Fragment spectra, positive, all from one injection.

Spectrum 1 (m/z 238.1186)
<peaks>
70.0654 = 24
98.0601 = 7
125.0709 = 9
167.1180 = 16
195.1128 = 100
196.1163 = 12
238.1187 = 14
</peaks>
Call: The ion is C11H16N3O3+. Estimated probability 0.91. Eluted at 33 s.
Peaks:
  238.1187 = C11H16N3O3+ (precursor)
  195.1128 = C10H15N2O2+ (loss of HNCO)
  167.1180 = C9H15N2O+ (loss of C2HNO2)
  125.0709 = C6H9N2O+ (loss of C5H7NO2)
  98.0601 = C5H8NO+ (loss of C6H8N2O2)
  70.0654 = C4H8N+ (loss of C7H8N2O3)

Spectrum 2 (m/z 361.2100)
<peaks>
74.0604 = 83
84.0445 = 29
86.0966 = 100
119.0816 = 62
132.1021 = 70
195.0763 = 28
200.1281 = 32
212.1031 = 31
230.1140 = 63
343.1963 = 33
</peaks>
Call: C15H29N4O6+; most likely C15H28N4O6 as [M+H]+. No structure assigned. Estimated probability 0.94. Eluted at 62 s.
Peaks:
  343.1963 = C15H27N4O5+ (loss of H2O)
  230.1140 = C9H16N3O4+ (loss of C6H13NO2)
  212.1031 = C9H14N3O3+ (loss of C6H15NO3)
  200.1281 = C10H18NO3+ (loss of C5H11N3O3)
  195.0763 = C9H11N2O3+ (loss of C6H18N2O3)
  132.1021 = C6H14NO2+
  119.0816 = C4H11N2O2+
  86.0966 = C5H12N+
  84.0445 = C4H6NO+
  74.0604 = C3H8NO+

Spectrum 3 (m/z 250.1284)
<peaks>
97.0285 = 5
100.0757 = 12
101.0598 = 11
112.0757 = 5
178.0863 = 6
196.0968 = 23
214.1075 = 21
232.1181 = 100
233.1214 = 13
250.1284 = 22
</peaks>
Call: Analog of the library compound (CC(CO)NC(C=O)C(O)C(O)C(O)CO); mass difference +12.0000, +C. Formula C10H19NO6, [M+H]+. The link is tentative. Eluted at 19 s.
Peaks:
  250.1284 = C10H20NO6+ (precursor)
  232.1181 = C10H18NO5+ (loss of H2O)
  214.1075 = C10H16NO4+ (loss of 2 H2O)
  196.0968 = C10H14NO3+ (loss of 3 H2O)
  178.0863 = C10H12NO2+ (loss of H8O4)
  112.0757 = C6H10NO+ (loss of C4H10O5)
  100.0757 = C5H10NO+ (loss of C5H10O5)
  97.0285 = C5H5O2+ (loss of C5H15NO4)

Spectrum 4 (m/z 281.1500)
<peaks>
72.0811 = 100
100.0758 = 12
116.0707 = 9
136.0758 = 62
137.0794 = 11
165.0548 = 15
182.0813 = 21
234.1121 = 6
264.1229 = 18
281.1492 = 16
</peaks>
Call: C14H20N2O4, [M+H]+: Val-Tyr or an isomer (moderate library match). CC(C)C(N)C(=O)NC(Cc1ccc(O)cc1)C(=O)O. Belongs to Carboxylic acids and derivatives. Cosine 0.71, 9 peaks. Eluted at 39 s.
Peaks:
  281.1492 = C14H21N2O4+ (precursor)
  182.0813 = C9H12NO3+ (loss of C5H9NO)
  165.0548 = C9H9O3+ (loss of C5H12N2O)
  136.0758 = C8H10NO+ (loss of C6H11NO3)
  72.0811 = C4H10N+

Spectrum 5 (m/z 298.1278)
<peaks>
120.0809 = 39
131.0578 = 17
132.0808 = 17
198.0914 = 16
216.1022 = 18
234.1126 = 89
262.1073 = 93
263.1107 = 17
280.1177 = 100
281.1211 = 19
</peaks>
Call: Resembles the [M+H]+ spectrum of a known compound (O=CC(NC(Cc1ccccc1)C(=O)O)C(O)C(O)C(O)CO, m/z 328.1391); the precursor differs by -CH2O. Ion C14H20NO6+, neutral C14H19NO6. The formula is firmer than the structure. Eluted at 36 s.
Peaks:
  280.1177 = C14H18NO5+ (loss of H2O)
  262.1073 = C14H16NO4+ (loss of 2 H2O)
  234.1126 = C13H16NO3+ (loss of CH2O2 + H2O)
  216.1022 = C13H14NO2+ (loss of CH6O4)
  198.0914 = C13H12NO+ (loss of CH8O5)
  132.0808 = C9H10N+ (loss of C5H10O6)
  120.0809 = C8H10N+ (loss of C6H10O6)

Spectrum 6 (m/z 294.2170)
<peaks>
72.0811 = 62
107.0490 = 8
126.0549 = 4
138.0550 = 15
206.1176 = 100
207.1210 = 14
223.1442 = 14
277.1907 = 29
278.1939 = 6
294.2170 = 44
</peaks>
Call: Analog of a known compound (NCCCCNCCCNC(=O)C=Cc1ccccc1); mass difference +18.0106, +H2O. Ion formula C16H28N3O2+. Probably water added: a hydrated form, or a less dehydrated ion of the same compound; the site is not known. Treat the relationship as a lead only. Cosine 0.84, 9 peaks. Eluted at 24 s.
Peaks:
  294.2170 = C16H28N3O2+ (precursor)
  277.1907 = C16H25N2O2+ (loss of NH3)
  223.1442 = C12H19N2O2+ (loss of C4H9N)
  206.1176 = C12H16NO2+ (loss of C4H12N2)
  72.0811 = C4H10N+

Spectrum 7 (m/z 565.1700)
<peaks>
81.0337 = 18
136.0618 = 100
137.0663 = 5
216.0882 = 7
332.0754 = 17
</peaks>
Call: C20H26N10O8P+; most likely C20H25N10O8P as [M+H]+. No structure assigned. Class: Purine nucleotides. Estimated probability 0.98. Eluted at 32 s.
Structure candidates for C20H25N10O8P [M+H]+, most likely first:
  dApdA, Nc1ncnc2c1ncn2C1CC(O)C(COP(=O)(O)OC2CC(n3cnc4c(N)ncnc43)OC2CO)O1, p=0.26
  Nc1ncnc2c1ncn2C1CC(O)C(COP(=O)(O)OCC2OC(n3cnc4c(N)ncnc43)CC2O)O1, p=0.19
  none of these, p=0.55
Peaks:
  136.0618 = C5H6N5+
  81.0337 = C5H5O+

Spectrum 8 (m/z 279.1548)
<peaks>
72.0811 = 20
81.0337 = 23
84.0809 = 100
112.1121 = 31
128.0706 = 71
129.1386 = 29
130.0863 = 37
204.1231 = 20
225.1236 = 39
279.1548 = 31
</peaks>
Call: C11H23N2O6+; most likely C11H22N2O6 as [M+H]+. No structure assigned. Class: Carboxylic acids and derivatives. Estimated probability 0.95. Eluted at 15 s.
Structure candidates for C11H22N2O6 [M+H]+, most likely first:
  NC(CCCCNCC(=O)C(O)C(O)CO)C(=O)O, p=0.40
  NC(CCCCNCC1(O)OCC(O)C1O)C(=O)O, p=0.23
  none of these, p=0.37
Peaks:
  279.1548 = C11H23N2O6+ (precursor)
  225.1236 = C11H17N2O3+ (loss of 3 H2O)
  204.1231 = C9H18NO4+ (loss of C2H5NO2)
  130.0863 = C6H12NO2+ (loss of C5H11NO4)
  129.1386 = C7H17N2+ (loss of C4H6O6)
  128.0706 = C6H10NO2+ (loss of C5H13NO4)
  112.1121 = C7H14N+ (loss of C4H9NO6)
  84.0809 = C5H10N+ (loss of C6H13NO6)
  81.0337 = C5H5O+ (loss of C6H18N2O5)
  72.0811 = C4H10N+

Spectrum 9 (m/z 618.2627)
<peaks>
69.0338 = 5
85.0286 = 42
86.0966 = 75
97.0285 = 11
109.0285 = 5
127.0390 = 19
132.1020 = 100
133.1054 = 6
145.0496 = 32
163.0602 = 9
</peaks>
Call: The ion is C24H44NO17+. Class: Organooxygen compounds. Estimated probability 0.97. Eluted at 24 s.
Peaks:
  163.0602 = C6H11O5+
  145.0496 = C6H9O4+
  132.1020 = C6H14NO2+
  127.0390 = C6H7O3+
  109.0285 = C6H5O2+
  97.0285 = C5H5O2+
  86.0966 = C5H12N+
  85.0286 = C4H5O2+
  69.0338 = C4H5O+

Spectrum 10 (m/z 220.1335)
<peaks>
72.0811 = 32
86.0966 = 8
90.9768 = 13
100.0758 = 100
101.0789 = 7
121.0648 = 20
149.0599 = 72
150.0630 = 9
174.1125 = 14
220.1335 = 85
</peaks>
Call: Tentative composition C13H18NO2+. Estimated probability 0.84. Eluted at 57 s.
Peaks:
  220.1335 = C13H18NO2+ (precursor)
  149.0599 = C9H9O2+ (loss of C4H9N)
  121.0648 = C8H9O+ (loss of C5H9NO)
  100.0758 = C5H10NO+ (loss of C8H8O)
  86.0966 = C5H12N+ (loss of C8H6O2)
  72.0811 = C4H10N+ (loss of C9H8O2)

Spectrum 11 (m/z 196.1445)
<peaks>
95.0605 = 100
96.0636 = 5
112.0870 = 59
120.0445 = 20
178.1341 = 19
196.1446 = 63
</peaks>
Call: C10H18N3O+; most likely C10H17N3O as [M+H]+. No structure assigned. Class: Fatty Acyls. Estimated probability 0.98. Eluted at 45 s.
Peaks:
  196.1446 = C10H18N3O+ (precursor)
  178.1341 = C10H16N3+ (loss of H2O)
  112.0870 = C5H10N3+ (loss of C5H8O)
  95.0605 = C5H7N2+ (loss of C5H11NO)

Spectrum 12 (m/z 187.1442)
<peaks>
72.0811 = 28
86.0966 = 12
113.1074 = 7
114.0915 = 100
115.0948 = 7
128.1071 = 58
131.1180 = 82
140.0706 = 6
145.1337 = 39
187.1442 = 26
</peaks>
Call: The ion is C9H19N2O2+. May be an in-source fragment. Estimated probability 1.00. Eluted at 45 s.
Peaks:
  187.1442 = C9H19N2O2+ (precursor)
  145.1337 = C7H17N2O+ (loss of C2H2O)
  131.1180 = C6H15N2O+ (loss of C3H4O)
  128.1071 = C7H14NO+ (loss of C2H5NO)
  114.0915 = C6H12NO+ (loss of C3H7NO)
  113.1074 = C6H13N2+ (loss of C3H6O2)
  86.0966 = C5H12N+ (loss of C4H7NO2)
  72.0811 = C4H10N+ (loss of C5H9NO2)

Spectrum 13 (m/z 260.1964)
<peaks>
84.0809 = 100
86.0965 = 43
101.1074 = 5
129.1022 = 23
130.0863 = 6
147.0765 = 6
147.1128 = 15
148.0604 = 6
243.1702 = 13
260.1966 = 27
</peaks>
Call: H-Lys-Leu-OH, CC(C)CC(NC(=O)C(N)CCCCN)C(=O)O or a close isomer (C12H25N3O3, [M+H]+). Estimated probability 0.92. Eluted at 23 s.
Structure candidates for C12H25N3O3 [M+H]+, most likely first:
  H-Lys-Leu-OH, CC(C)CC(NC(=O)C(N)CCCCN)C(=O)O, p=0.47
  Lysyl-Isoleucine, CCC(C)C(NC(=O)C(N)CCCCN)C(=O)O, p=0.04
  none of these, p=0.49
Peaks:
  260.1966 = C12H26N3O3+ (precursor)
  243.1702 = C12H23N2O3+ (loss of NH3)
  147.1128 = C6H15N2O2+ (loss of C6H11NO)
  147.0765 = C5H11N2O3+ (loss of C7H15N)
  130.0863 = C6H12NO2+ (loss of C6H14N2O)
  129.1022 = C6H13N2O+ (loss of C6H13NO2)
  101.1074 = C5H13N2+ (loss of C7H13NO3)
  86.0965 = C5H12N+ (loss of C7H14N2O3)
  84.0809 = C5H10N+ (loss of C7H16N2O3)

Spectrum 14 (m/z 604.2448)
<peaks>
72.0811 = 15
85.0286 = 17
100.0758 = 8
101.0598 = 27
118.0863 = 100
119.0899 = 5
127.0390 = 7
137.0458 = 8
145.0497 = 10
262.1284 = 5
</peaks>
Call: The ion is C23H42NO17+. Estimated probability 0.98. Eluted at 22 s.
Peaks:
  262.1284 = C11H20NO6+
  145.0497 = C6H9O4+
  127.0390 = C6H7O3+
  118.0863 = C5H12NO2+
  101.0598 = C5H9O2+
  100.0758 = C5H10NO+
  85.0286 = C4H5O2+
  72.0811 = C4H10N+

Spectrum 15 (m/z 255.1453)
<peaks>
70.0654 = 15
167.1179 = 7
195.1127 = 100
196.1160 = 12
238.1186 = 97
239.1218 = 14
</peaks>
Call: C11H19N4O3+; most likely C11H18N4O3 as [M+H]+. No structure assigned. Estimated probability 0.80. Eluted at 33 s.
Structure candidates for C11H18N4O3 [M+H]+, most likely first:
  NC(=O)NCCCC1NC(=O)C2CCCN2C1=O (in silico), p=0.20
  none of these, p=0.80
Peaks:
  238.1186 = C11H16N3O3+ (loss of NH3)
  195.1127 = C10H15N2O2+ (loss of CH4N2O)
  167.1179 = C9H15N2O+ (loss of C2H4N2O2)
  70.0654 = C4H8N+ (loss of C7H11N3O3)

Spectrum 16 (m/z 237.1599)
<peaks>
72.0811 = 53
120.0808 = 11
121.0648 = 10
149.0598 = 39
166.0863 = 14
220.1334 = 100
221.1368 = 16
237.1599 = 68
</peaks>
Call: C13H21N2O2+; most likely C13H20N2O2 as [M+H]+. No structure assigned. Estimated probability 0.97. Eluted at 62 s.
Structure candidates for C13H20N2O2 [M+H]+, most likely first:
  N-(4-aminobutyl)-3-(2-hydroxyphenyl)propanamide, NCCCCNC(=O)CCc1ccccc1O, p=0.10
  N-(4-aminobutyl)-3-(4-hydroxyphenyl)propanimidic acid, NCCCCNC(=O)CCc1ccc(O)cc1, p=0.08
  NCCCCNC(=O)CCc1cccc(O)c1 (in silico), p=0.03
  none of these, p=0.79
Peaks:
  237.1599 = C13H21N2O2+ (precursor)
  220.1334 = C13H18NO2+ (loss of NH3)
  166.0863 = C9H12NO2+ (loss of C4H9N)
  149.0598 = C9H9O2+ (loss of C4H12N2)
  121.0648 = C8H9O+ (loss of C5H12N2O)
  120.0808 = C8H10N+ (loss of C5H11NO2)
  72.0811 = C4H10N+ (loss of C9H11NO2)

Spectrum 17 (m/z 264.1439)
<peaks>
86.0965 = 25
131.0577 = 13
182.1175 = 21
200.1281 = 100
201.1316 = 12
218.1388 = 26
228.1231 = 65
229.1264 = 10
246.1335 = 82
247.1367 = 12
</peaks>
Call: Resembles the [M+H]+ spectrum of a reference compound (CC(C)CC(NC(C=O)C(O)C(O)C(O)CO)C(=O)O, m/z 294.1547); the precursor differs by -CH2O. Ion C11H22NO6+, neutral C11H21NO6. The link is tentative. Eluted at 24 s.
Peaks:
  246.1335 = C11H20NO5+ (loss of H2O)
  228.1231 = C11H18NO4+ (loss of 2 H2O)
  218.1388 = C10H20NO4+ (loss of CH2O2)
  200.1281 = C10H18NO3+ (loss of CH2O2 + H2O)
  182.1175 = C10H16NO2+ (loss of CH6O4)
  86.0965 = C5H12N+ (loss of C6H10O6)

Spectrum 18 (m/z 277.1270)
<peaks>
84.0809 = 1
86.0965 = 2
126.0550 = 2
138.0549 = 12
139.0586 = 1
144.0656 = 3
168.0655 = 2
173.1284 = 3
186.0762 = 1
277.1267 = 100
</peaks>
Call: The ion is C11H18N4NaO3+. This ion alone may not settle the call. Estimated probability 0.91. Eluted at 33 s.
Peaks:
  277.1267 = C11H18N4NaO3+ (precursor)
  186.0762 = C9H11N2NaO+•
  173.1284 = C8H17N2O2+ (loss of C3HN2NaO)
  168.0655 = C8H10NO3+ (loss of C3H8N3Na)
  144.0656 = C6H10NO3+ (loss of C5H8N3Na)
  138.0549 = C7H8NO2+ (loss of C4H10N3NaO)
  126.0550 = C6H8NO2+ (loss of C5H10N3NaO)
  86.0965 = C5H12N+ (loss of C6H6N3NaO3)
  84.0809 = C5H10N+ (loss of C6H8N3NaO3)

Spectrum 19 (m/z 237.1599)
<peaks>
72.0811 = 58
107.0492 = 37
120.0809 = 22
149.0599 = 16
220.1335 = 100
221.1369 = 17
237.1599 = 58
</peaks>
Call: The ion is C13H21N2O2+. Estimated probability 1.00. Eluted at 41 s.
Peaks:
  237.1599 = C13H21N2O2+ (precursor)
  220.1335 = C13H18NO2+ (loss of NH3)
  149.0599 = C9H9O2+ (loss of C4H12N2)
  120.0809 = C8H10N+ (loss of C5H11NO2)
  107.0492 = C7H7O+ (loss of C6H14N2O)
  72.0811 = C4H10N+ (loss of C9H11NO2)

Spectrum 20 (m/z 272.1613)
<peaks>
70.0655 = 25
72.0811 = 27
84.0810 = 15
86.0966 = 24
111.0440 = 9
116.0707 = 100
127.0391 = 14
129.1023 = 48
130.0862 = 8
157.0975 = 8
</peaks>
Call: C12H22N3O4+; most likely C12H21N3O4 as [M+H]+. No structure assigned. Estimated probability 0.73. Eluted at 44 s.
Structure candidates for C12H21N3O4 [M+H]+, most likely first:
  Gly-Val-Pro, CC(C)C(NC(=O)CN)C(=O)N1CCCC1C(=O)O, p=0.08
  CCC(C)C(NC(N)=O)C(=O)N1CCCC1C(=O)O (in silico), p=0.03
  none of these, p=0.89
Peaks:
  157.0975 = C7H13N2O2+ (loss of C5H9NO2)
  130.0862 = C6H12NO2+ (loss of C6H10N2O2)
  129.1023 = C6H13N2O+ (loss of C6H9NO3)
  127.0391 = C6H7O3+ (loss of C6H15N3O)
  116.0707 = C5H10NO2+ (loss of C7H12N2O2)
  111.0440 = C6H7O2+ (loss of C6H15N3O2)
  86.0966 = C5H12N+ (loss of C7H10N2O4)
  84.0810 = C5H10N+ (loss of C7H12N2O4)
  72.0811 = C4H10N+
  70.0655 = C4H8N+

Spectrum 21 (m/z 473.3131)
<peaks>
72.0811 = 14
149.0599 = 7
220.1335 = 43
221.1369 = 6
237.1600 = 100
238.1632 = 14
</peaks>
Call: The ion is C26H41N4O4+. Estimated probability 0.91. Eluted at 55 s.
Peaks:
  237.1600 = C13H21N2O2+
  220.1335 = C13H18NO2+
  149.0599 = C9H9O2+
  72.0811 = C4H10N+

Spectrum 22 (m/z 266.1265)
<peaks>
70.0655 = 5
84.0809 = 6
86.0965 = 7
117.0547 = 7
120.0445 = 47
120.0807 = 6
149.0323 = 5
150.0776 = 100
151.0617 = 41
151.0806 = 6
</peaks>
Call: C11H16N5O3+; most likely C11H15N5O3 as [M+H]+. No structure assigned. Class: Purine nucleosides. Estimated probability 0.95. Eluted at 35 s.
Peaks:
  151.0617 = C6H7N4O+ (loss of C5H9NO2)
  150.0776 = C6H8N5+ (loss of C5H8O3)
  120.0807 = C8H10N+ (loss of C3H6N4O3)
  120.0445 = C7H6NO+ (loss of C4H10N4O2)
  117.0547 = C5H9O3+ (loss of C6H7N5)
  86.0965 = C5H12N+ (loss of C6H4N4O3)
  84.0809 = C5H10N+ (loss of C6H6N4O3)
  70.0655 = C4H8N+ (loss of C7H8N4O3)

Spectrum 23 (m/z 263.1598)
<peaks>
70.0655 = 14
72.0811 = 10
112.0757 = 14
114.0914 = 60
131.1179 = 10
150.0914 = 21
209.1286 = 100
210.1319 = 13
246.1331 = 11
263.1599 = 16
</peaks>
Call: C11H23N2O5+; most likely C11H22N2O5 as [M+H]+. No structure assigned. Estimated probability 0.89. Eluted at 16 s.
Structure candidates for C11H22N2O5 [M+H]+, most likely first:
  CC(=O)NCCCCNCC(=O)C(O)C(O)CO (in silico), p=0.10
  none of these, p=0.90
Peaks:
  263.1599 = C11H23N2O5+ (precursor)
  246.1331 = C11H20NO5+ (loss of NH3)
  209.1286 = C11H17N2O2+ (loss of 3 H2O)
  150.0914 = C9H12NO+ (loss of C2H11NO4)
  131.1179 = C6H15N2O+ (loss of C5H8O4)
  114.0914 = C6H12NO+ (loss of C5H11NO4)
  112.0757 = C6H10NO+ (loss of C5H13NO4)
  72.0811 = C4H10N+ (loss of C7H13NO5)
  70.0655 = C4H8N+ (loss of C7H15NO5)

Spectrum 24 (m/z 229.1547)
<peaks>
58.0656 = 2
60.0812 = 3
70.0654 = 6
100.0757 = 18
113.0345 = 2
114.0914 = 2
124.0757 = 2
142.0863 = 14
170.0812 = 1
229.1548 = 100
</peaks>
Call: The ion is C11H21N2O3+. Class: Carboxylic acids and derivatives. Estimated probability 1.00. Eluted at 26 s.
Peaks:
  229.1548 = C11H21N2O3+ (precursor)
  170.0812 = C8H12NO3+ (loss of C3H9N)
  142.0863 = C7H12NO2+ (loss of C4H9NO)
  124.0757 = C7H10NO+ (loss of C4H11NO2)
  114.0914 = C6H12NO+ (loss of C5H9NO2)
  113.0345 = C4H5N2O2+ (loss of C7H16O)
  100.0757 = C5H10NO+ (loss of C6H11NO2)
  70.0654 = C4H8N+ (loss of C7H13NO3)
  60.0812 = C3H10N+ (loss of C8H11NO3)
  58.0656 = C3H8N+ (loss of C8H13NO3)

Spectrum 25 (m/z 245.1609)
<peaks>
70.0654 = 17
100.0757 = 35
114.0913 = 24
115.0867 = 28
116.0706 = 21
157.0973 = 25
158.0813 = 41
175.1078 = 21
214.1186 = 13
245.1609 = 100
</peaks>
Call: C10H21N4O3+; most likely C10H20N4O3 as [M+H]+. No structure assigned. Estimated probability 0.94. Eluted at 23 s.
Structure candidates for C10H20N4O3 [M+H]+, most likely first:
  CN=C(NC)NCCCC(NC(C)=O)C(=O)O (in silico), p=0.21
  none of these, p=0.79
Peaks:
  245.1609 = C10H21N4O3+ (precursor)
  214.1186 = C9H16N3O3+ (loss of CH5N)
  175.1078 = C7H15N2O3+ (loss of C3H6N2)
  158.0813 = C7H12NO3+ (loss of C3H9N3)
  157.0973 = C7H13N2O2+ (loss of C3H8N2O)
  116.0706 = C5H10NO2+ (loss of C5H11N3O)
  115.0867 = C5H11N2O+ (loss of C5H10N2O2)
  114.0913 = C6H12NO+ (loss of C4H9N3O2)
  100.0757 = C5H10NO+ (loss of C5H11N3O2)
  70.0654 = C4H8N+ (loss of C6H13N3O3)

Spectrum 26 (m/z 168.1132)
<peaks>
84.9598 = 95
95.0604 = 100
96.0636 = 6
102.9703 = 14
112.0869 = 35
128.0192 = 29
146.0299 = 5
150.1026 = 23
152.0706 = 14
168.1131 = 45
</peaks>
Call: C8H14N3O+; most likely C8H13N3O as [M+H]+. No structure assigned. Class: Azoles. Estimated probability 0.94. Eluted at 19 s.
Structure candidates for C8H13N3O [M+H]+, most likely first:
  N-[2-(1H-imidazol-5-yl)ethyl]propanamide, CCC(=O)NCCc1cnc[nH]1 (in silico), p=0.11
  none of these, p=0.89
Peaks:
  168.1131 = C8H14N3O+ (precursor)
  150.1026 = C8H12N3+ (loss of H2O)
  112.0869 = C5H10N3+ (loss of C3H4O)
  95.0604 = C5H7N2+ (loss of C3H7NO)

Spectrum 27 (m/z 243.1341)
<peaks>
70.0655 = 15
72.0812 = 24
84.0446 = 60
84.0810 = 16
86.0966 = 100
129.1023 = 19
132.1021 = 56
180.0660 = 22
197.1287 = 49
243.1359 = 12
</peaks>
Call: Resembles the [M+H]+ spectrum of Pyroglutamylvaline (CC(C)C(NC(=O)C1CCC(=O)N1)C(=O)O, m/z 229.1183); the precursor differs by +CH2. That gives C11H18N2O4 ([M+H]+). The scaffold is a hypothesis. Eluted at 44 s.
Peaks:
  243.1359 = C11H19N2O4+ (precursor)
  197.1287 = C10H17N2O2+ (loss of CH2O2)
  132.1021 = C6H14NO2+ (loss of C5H5NO2)
  86.0966 = C5H12N+ (loss of C6H7NO4)
  84.0810 = C5H10N+ (loss of C6H9NO4)
  84.0446 = C4H6NO+ (loss of C7H13NO3)
  72.0812 = C4H10N+ (loss of C7H9NO4)
  70.0655 = C4H8N+ (loss of C7H11NO4)

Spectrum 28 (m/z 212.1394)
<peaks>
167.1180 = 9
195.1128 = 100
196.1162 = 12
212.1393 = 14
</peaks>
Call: The ion is C10H18N3O2+. Estimated probability 0.98. Eluted at 23 s.
Structure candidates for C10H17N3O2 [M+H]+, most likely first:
  NCCCC1NC(=O)C2CCCN2C1=O, p=0.14
  none of these, p=0.86
Peaks:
  212.1393 = C10H18N3O2+ (precursor)
  195.1128 = C10H15N2O2+ (loss of NH3)
  167.1180 = C9H15N2O+ (loss of CH3NO)

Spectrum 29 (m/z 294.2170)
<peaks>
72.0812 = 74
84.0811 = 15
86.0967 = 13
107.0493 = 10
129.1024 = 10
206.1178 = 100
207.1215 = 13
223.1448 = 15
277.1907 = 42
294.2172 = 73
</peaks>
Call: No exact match. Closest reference: a known compound, NCCCCNCCCNC(=O)C=Cc1ccccc1 ([M+H]+ 276.2070), shifted by +18.0106 (+H2O). That gives C16H28N3O2+. The link is tentative. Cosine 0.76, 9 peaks. Eluted at 46 s.
Peaks:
  294.2172 = C16H28N3O2+ (precursor)
  277.1907 = C16H25N2O2+ (loss of NH3)
  223.1448 = C12H19N2O2+ (loss of C4H9N)
  206.1178 = C12H16NO2+ (loss of C4H12N2)
  72.0812 = C4H10N+

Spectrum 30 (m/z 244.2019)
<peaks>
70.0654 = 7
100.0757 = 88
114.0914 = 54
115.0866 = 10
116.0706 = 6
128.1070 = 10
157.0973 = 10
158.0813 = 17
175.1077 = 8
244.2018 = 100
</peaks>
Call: The ion is C12H26N3O2+. Class: Carboxylic acids and derivatives. Estimated probability 1.00. Eluted at 25 s.
Peaks:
  244.2018 = C12H26N3O2+ (precursor)
  157.0973 = C7H13N2O2+ (loss of C5H13N)
  128.1070 = C7H14NO+ (loss of C5H12N2O)
  116.0706 = C5H10NO2+ (loss of C7H16N2)
  115.0866 = C5H11N2O+ (loss of C7H15NO)
  114.0914 = C6H12NO+ (loss of C6H14N2O)
  100.0757 = C5H10NO+ (loss of C7H16N2O)
  70.0654 = C4H8N+ (loss of C8H18N2O2)

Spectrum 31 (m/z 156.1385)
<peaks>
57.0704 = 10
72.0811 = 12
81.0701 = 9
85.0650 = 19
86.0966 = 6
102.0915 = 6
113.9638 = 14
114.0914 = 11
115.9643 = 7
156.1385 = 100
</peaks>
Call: The ion is C9H18NO+. Estimated probability 0.98. Eluted at 43 s.
Peaks:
  156.1385 = C9H18NO+ (precursor)
  114.0914 = C6H12NO+ (loss of C3H6)
  102.0915 = C5H12NO+ (loss of C4H6)
  86.0966 = C5H12N+ (loss of C4H6O)
  85.0650 = C5H9O+ (loss of C4H9N)
  81.0701 = C6H9+ (loss of C3H9NO)
  72.0811 = C4H10N+ (loss of C5H8O)
  57.0704 = C4H9+ (loss of C5H9NO)

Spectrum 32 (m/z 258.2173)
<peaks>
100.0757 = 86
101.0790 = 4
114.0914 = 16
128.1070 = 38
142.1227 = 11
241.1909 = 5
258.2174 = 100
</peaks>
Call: C13H28N3O2+; most likely C13H27N3O2 as [M+H]+. No structure assigned. Estimated probability 0.86. Eluted at 34 s.
Structure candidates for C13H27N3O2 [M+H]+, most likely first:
  CCCC(=O)NCCCCNCCCNC(C)=O (in silico), p=0.12
  CCCC(=O)NCCCNCCCCNC(C)=O (in silico), p=0.07
  none of these, p=0.81
Peaks:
  258.2174 = C13H28N3O2+ (precursor)
  241.1909 = C13H25N2O2+ (loss of NH3)
  142.1227 = C8H16NO+ (loss of C5H12N2O)
  128.1070 = C7H14NO+ (loss of C6H14N2O)
  114.0914 = C6H12NO+ (loss of C7H16N2O)
  100.0757 = C5H10NO+ (loss of C8H18N2O)

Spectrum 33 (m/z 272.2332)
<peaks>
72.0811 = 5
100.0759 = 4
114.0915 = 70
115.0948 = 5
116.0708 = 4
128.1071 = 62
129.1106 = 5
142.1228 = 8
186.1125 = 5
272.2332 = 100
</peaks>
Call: The ion is C14H30N3O2+. Estimated probability 0.98. Eluted at 60 s.
Peaks:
  272.2332 = C14H30N3O2+ (precursor)
  142.1228 = C8H16NO+ (loss of C6H14N2O)
  128.1071 = C7H14NO+ (loss of C7H16N2O)
  116.0708 = C5H10NO2+ (loss of C9H20N2)
  114.0915 = C6H12NO+ (loss of C8H18N2O)
  100.0759 = C5H10NO+ (loss of C9H20N2O)
  72.0811 = C4H10N+

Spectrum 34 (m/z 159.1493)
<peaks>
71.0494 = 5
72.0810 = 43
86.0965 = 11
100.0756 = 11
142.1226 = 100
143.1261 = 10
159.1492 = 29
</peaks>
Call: The ion is C8H19N2O+. Class: Carboximidic acids and derivatives. Estimated probability 1.00. Eluted at 24 s.
Peaks:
  159.1492 = C8H19N2O+ (precursor)
  142.1226 = C8H16NO+ (loss of NH3)
  100.0756 = C5H10NO+ (loss of C3H9N)
  86.0965 = C5H12N+ (loss of C3H7NO)
  72.0810 = C4H10N+ (loss of C4H9NO)
  71.0494 = C4H7O+ (loss of C4H12N2)

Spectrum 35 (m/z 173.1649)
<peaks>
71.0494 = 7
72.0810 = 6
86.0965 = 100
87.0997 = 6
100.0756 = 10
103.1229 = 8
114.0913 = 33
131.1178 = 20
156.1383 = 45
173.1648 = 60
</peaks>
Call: The ion is C9H21N2O+. Class: Carboximidic acids and derivatives. Estimated probability 1.00. Eluted at 31 s.
Peaks:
  173.1648 = C9H21N2O+ (precursor)
  156.1383 = C9H18NO+ (loss of NH3)
  131.1178 = C6H15N2O+ (loss of C3H6)
  114.0913 = C6H12NO+ (loss of C3H9N)
  103.1229 = C5H15N2+ (loss of C4H6O)
  100.0756 = C5H10NO+ (loss of C4H11N)
  86.0965 = C5H12N+ (loss of C4H9NO)
  72.0810 = C4H10N+ (loss of C5H11NO)
  71.0494 = C4H7O+ (loss of C5H14N2)

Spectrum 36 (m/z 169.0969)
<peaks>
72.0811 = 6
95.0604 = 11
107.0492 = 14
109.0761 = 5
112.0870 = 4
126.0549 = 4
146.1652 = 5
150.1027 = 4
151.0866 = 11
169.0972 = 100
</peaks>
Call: The ion is C8H13N2O2+. Estimated probability 1.00. Eluted at 29 s.
Peaks:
  169.0972 = C8H13N2O2+ (precursor)
  151.0866 = C8H11N2O+ (loss of H2O)
  126.0549 = C6H8NO2+ (loss of C2H5N)
  109.0761 = C6H9N2+ (loss of C2H4O2)
  107.0492 = C7H7O+ (loss of CH6N2O)
  95.0604 = C5H7N2+ (loss of C3H6O2)
  72.0811 = C4H10N+ (loss of C4H3NO2)

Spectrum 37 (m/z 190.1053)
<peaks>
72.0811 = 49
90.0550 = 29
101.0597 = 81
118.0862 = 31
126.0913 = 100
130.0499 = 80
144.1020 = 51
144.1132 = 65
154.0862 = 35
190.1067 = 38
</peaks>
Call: The ion is C8H16NO4+. Estimated probability 0.91. Eluted at 22 s.
Peaks:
  190.1067 = C8H16NO4+ (precursor)
  154.0862 = C8H12NO2+ (loss of 2 H2O)
  144.1020 = C7H14NO2+ (loss of CH2O2)
  130.0499 = C5H8NO3+ (loss of C3H8O)
  126.0913 = C7H12NO+ (loss of CH2O2 + H2O)
  118.0862 = C5H12NO2+ (loss of C3H4O2)
  101.0597 = C5H9O2+ (loss of C3H7NO2)
  90.0550 = C3H8NO2+ (loss of C5H8O2)
  72.0811 = C4H10N+ (loss of C4H6O4)

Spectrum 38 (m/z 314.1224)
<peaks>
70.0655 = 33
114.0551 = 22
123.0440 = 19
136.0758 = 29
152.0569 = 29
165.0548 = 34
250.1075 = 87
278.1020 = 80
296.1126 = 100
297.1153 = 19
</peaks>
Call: C14H20NO7+; most likely C14H19NO7 as [M+H]+. No structure assigned. Class: Carboxylic acids and derivatives. Estimated probability 0.96. Eluted at 25 s.
Structure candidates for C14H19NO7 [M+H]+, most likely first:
  O=C(O)C(Cc1ccc(O)cc1)NCC1(O)OCC(O)C1O (in silico), p=0.13
  O=C(O)C(Cc1ccc(O)cc1)NCC(=O)C(O)C(O)CO (in silico), p=0.06
  none of these, p=0.81
Peaks:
  296.1126 = C14H18NO6+ (loss of H2O)
  278.1020 = C14H16NO5+ (loss of 2 H2O)
  250.1075 = C13H16NO4+ (loss of CH2O2 + H2O)
  165.0548 = C9H9O3+ (loss of C5H11NO4)
  136.0758 = C8H10NO+ (loss of C6H10O6)
  123.0440 = C7H7O2+ (loss of C7H13NO5)
  114.0551 = C5H8NO2+
  70.0655 = C4H8N+

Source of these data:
Organism or sample type: Rattus norvegicus
Mass spectrometer: Q Exactive
Material: feces
Dataset: ONR RatStudy
